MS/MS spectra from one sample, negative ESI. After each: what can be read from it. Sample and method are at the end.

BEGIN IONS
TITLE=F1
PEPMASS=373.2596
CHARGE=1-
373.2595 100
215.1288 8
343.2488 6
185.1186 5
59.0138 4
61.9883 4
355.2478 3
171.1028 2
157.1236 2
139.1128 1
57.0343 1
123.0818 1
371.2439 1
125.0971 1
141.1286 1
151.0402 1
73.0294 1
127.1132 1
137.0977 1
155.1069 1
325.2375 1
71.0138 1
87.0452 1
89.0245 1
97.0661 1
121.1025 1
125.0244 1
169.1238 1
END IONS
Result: Ion formula C20H37O6-; adduct and structure open. Confidence 1.00. CE 27.5.
Peaks: 57.0343 C3H5O-; 59.0138 C2H3O2-; 71.0138 C3H3O2-; 73.0294 C3H5O2-; 87.0452 C4H7O2-; 89.0245 C3H5O3-; 97.0661 C6H9O-; 121.1025 C9H13-; 123.0818 C8H11O-; 125.0244 C6H5O3-; 125.0971 C8H13O-; 127.1132 C8H15O-; 137.0977 C9H13O-; 139.1128 C9H15O-; 141.1286 C9H17O-; 151.0402 C8H7O3-; 155.1069 C9H15O2-; 157.1236 C9H17O2-; 169.1238 C10H17O2-; 171.1028 C9H15O3-; 185.1186 C10H17O3- loss of C10H20O3; 215.1288 C11H19O4- loss of C9H18O2; 325.2375 C19H33O4- loss of CH4O2; 343.2488 C19H35O5- loss of CH2O; 373.2595 C20H37O6- precursor

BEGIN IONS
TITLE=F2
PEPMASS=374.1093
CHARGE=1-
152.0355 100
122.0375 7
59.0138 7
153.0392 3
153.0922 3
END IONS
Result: Ion C15H20NO10-, likely [M+CH3COO]- of C13H17NO8; structure open. Confidence 0.82. CE 27.5.
Structure candidates for C13H17NO8 [M+CH3COO]-, most likely first: 13% Cc1ccc(OC2OC(CO)C(O)C(O)C2O)c([N+](=O)[O-])c1; 87% not listed
Peaks: 59.0138 C2H3O2-; 152.0355 C7H6NO3-

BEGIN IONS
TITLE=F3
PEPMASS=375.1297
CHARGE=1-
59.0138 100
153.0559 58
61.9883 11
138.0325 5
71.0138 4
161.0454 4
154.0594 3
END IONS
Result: Ion formula C16H23O10-; adduct and structure open. Confidence 1.00. CE 27.5.
Peaks: 59.0138 C2H3O2-; 71.0138 C3H3O2-; 153.0559 C8H9O3-

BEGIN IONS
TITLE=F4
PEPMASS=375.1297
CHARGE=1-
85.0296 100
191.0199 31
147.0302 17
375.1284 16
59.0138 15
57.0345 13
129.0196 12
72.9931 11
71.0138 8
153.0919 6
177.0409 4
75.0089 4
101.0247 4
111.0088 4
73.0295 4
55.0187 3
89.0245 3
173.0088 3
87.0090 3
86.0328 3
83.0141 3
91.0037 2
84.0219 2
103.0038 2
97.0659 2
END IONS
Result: Ion C16H23O10-, likely [M-H]- of C16H24O10; structure open. Confidence 0.98. CE 27.5.
Peaks: 57.0345 C3H5O-; 59.0138 C2H3O2-; 71.0138 C3H3O2-; 72.9931 C2HO3-; 75.0089 C2H3O3-; 85.0296 C4H5O2-; 101.0247 C4H5O3-; 129.0196 C5H5O4-; 147.0302 C5H7O5-; 153.0919 C9H13O2-; 177.0409 C6H9O6- loss of C10H14O4; 191.0199 C6H7O7- loss of C10H16O3; 375.1284 C16H23O10- precursor

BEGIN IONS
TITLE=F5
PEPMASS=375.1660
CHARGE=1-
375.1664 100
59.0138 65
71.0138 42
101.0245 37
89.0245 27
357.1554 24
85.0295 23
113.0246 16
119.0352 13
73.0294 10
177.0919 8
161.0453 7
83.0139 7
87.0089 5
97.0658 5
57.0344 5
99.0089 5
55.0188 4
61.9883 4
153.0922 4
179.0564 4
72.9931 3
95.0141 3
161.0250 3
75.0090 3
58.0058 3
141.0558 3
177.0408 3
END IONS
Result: Ion C17H27O9-, likely [M-H]- of C17H28O9; structure open. Confidence 0.98. CE 27.5.
Peaks: 55.0188 C3H3O-; 57.0344 C3H5O-; 59.0138 C2H3O2-; 71.0138 C3H3O2-; 72.9931 C2HO3-; 73.0294 C3H5O2-; 75.0090 C2H3O3-; 83.0139 C4H3O2-; 85.0295 C4H5O2-; 87.0089 C3H3O3-; 89.0245 C3H5O3-; 95.0141 C5H3O2-; 97.0658 C6H9O-; 99.0089 C4H3O3-; 101.0245 C4H5O3-; 113.0246 C5H5O3-; 119.0352 C4H7O4-; 141.0558 C7H9O3-; 153.0922 C9H13O2-; 161.0250 C9H5O3-; 161.0453 C6H9O5-; 177.0408 C6H9O6- loss of C11H18O3; 177.0919 C11H13O2- loss of C6H14O7; 179.0564 C6H11O6- loss of C11H16O3; 357.1554 C17H25O8- loss of H2O; 375.1664 C17H27O9- precursor

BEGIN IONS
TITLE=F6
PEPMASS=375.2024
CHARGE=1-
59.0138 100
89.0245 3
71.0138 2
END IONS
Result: Ion formula C18H31O8-; adduct and structure open. Confidence 1.00. CE 27.5.
Peaks: 59.0138 C2H3O2-

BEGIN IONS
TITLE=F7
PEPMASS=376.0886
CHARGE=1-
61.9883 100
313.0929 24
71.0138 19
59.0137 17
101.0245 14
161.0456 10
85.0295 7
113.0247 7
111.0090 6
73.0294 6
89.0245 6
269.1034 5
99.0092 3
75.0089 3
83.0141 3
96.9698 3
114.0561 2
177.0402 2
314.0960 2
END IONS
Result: Formula only (level 4): ion C14H18NO11-; adduct uncertain. CE 27.5.
Peaks: 59.0137 C2H3O2-; 71.0138 C3H3O2-; 73.0294 C3H5O2-; 85.0295 C4H5O2-; 89.0245 C3H5O3-; 101.0245 C4H5O3-; 111.0090 C5H3O3-; 113.0247 C5H5O3-; 161.0456 C6H9O5-; 269.1034 C13H17O6- loss of CHNO5

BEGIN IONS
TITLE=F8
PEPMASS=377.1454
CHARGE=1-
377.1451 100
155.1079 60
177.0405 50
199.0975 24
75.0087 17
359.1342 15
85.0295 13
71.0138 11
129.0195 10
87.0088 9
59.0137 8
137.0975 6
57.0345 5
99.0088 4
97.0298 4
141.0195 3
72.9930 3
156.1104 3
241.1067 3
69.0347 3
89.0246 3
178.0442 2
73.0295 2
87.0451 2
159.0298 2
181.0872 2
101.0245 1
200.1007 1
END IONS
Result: Ion formula C16H25O10-; adduct and structure open. Confidence 1.00. CE 27.5.
Peaks: 57.0345 C3H5O-; 59.0137 C2H3O2-; 69.0347 C4H5O-; 71.0138 C3H3O2-; 72.9930 C2HO3-; 75.0087 C2H3O3-; 85.0295 C4H5O2-; 87.0088 C3H3O3-; 89.0246 C3H5O3-; 97.0298 C5H5O2-; 99.0088 C4H3O3-; 129.0195 C5H5O4-; 137.0975 C9H13O-; 141.0195 C6H5O4-; 155.1079 C9H15O2-; 177.0405 C6H9O6-; 199.0975 C10H15O4- loss of C6H10O6; 359.1342 C16H23O9- loss of H2O; 377.1451 C16H25O10- precursor
